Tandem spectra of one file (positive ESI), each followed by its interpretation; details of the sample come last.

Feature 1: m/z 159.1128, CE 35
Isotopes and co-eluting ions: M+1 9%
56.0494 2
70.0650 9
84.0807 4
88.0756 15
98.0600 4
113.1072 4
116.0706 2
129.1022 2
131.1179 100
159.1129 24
Composition C7H15N2O2+; not identified further. Observed at 11.7 min.
Assigned peaks: 70.0650 = C4H8N+ (loss of C3H7NO2) | 84.0807 = C5H10N+ (loss of C2H5NO2) | 88.0756 = C4H10NO+ (loss of C3H5NO) | 131.1179 = C6H15N2O+ (loss of CO) | 159.1129 = precursor

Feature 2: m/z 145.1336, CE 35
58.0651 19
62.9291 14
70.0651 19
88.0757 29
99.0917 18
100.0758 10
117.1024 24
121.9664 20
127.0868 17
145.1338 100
C7H17N2O+; most likely C7H16N2O as [M+H]+. No structure assigned. Observed at 11.7 min.
Assigned peaks: 58.0651 = C3H8N+ (loss of C4H9NO) | 70.0651 = C4H8N+ (loss of C3H9NO) | 88.0757 = C4H10NO+ (loss of C3H7N) | 99.0917 = C5H11N2+ (loss of C2H6O) | 100.0758 = C5H10NO+ (loss of C2H7N) | 117.1024 = C5H13N2O+ (loss of C2H4) | 145.1338 = precursor
Ranked candidates for C7H16N2O [M+H]+: 2-(4-methylpiperazin-1-yl)ethanol, CN1CCN(CCO)CC1 (0.39) | 2-(1,4-diazepan-1-yl)ethanol, OCCN1CCCNCC1 (0.13) | none of these (0.48)

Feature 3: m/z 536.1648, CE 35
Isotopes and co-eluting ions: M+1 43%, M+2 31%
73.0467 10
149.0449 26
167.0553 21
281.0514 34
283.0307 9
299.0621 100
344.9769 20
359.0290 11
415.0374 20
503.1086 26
Not annotated. Observed at 11.7 min.

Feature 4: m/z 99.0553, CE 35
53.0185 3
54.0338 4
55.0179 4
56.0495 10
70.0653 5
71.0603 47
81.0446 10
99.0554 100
C4H7N2O+; most likely C4H6N2O as [M+H]+. No structure assigned. Observed at 11.7 min.
Assigned peaks: 54.0338 = C3H4N+ (loss of CH3NO) | 55.0179 = C3H3O+ (loss of CH4N2) | 56.0495 = C3H6N+ (loss of HNCO) | 71.0603 = C3H7N2+ (loss of CO) | 81.0446 = C4H5N2+ (loss of H2O) | 99.0554 = precursor

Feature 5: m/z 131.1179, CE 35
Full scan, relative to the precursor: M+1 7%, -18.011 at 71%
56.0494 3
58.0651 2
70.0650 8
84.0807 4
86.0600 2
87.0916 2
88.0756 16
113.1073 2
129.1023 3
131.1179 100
Tentative: 1-Piperazineethanol (C6H14N2O, [M+H]+), OCCN1CCNCC1, or a close isomer. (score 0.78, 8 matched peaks) May be an in-source fragment of scan 1. Observed at 11.7 min.
Assigned peaks: 56.0494 = C3H6N+ (loss of C3H9NO) | 58.0651 = C3H8N+ (loss of C3H7NO) | 70.0650 = C4H8N+ (loss of C2H7NO) | 84.0807 = C5H10N+ (loss of CH5NO) | 88.0756 = C4H10NO+ (loss of C2H5N) | 113.1073 = C6H13N2+ (loss of H2O) | 131.1179 = precursor

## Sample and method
Organism: Homo sapiens
Acquired on: Thermo Orbitrap Fusion Lumos Tribrid
Study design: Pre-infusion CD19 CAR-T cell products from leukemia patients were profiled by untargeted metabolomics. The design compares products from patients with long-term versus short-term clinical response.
Material: pre-infusion CD19 CAR-T cells
Method: HILIC positive mode
Clinical group: leukemia
Run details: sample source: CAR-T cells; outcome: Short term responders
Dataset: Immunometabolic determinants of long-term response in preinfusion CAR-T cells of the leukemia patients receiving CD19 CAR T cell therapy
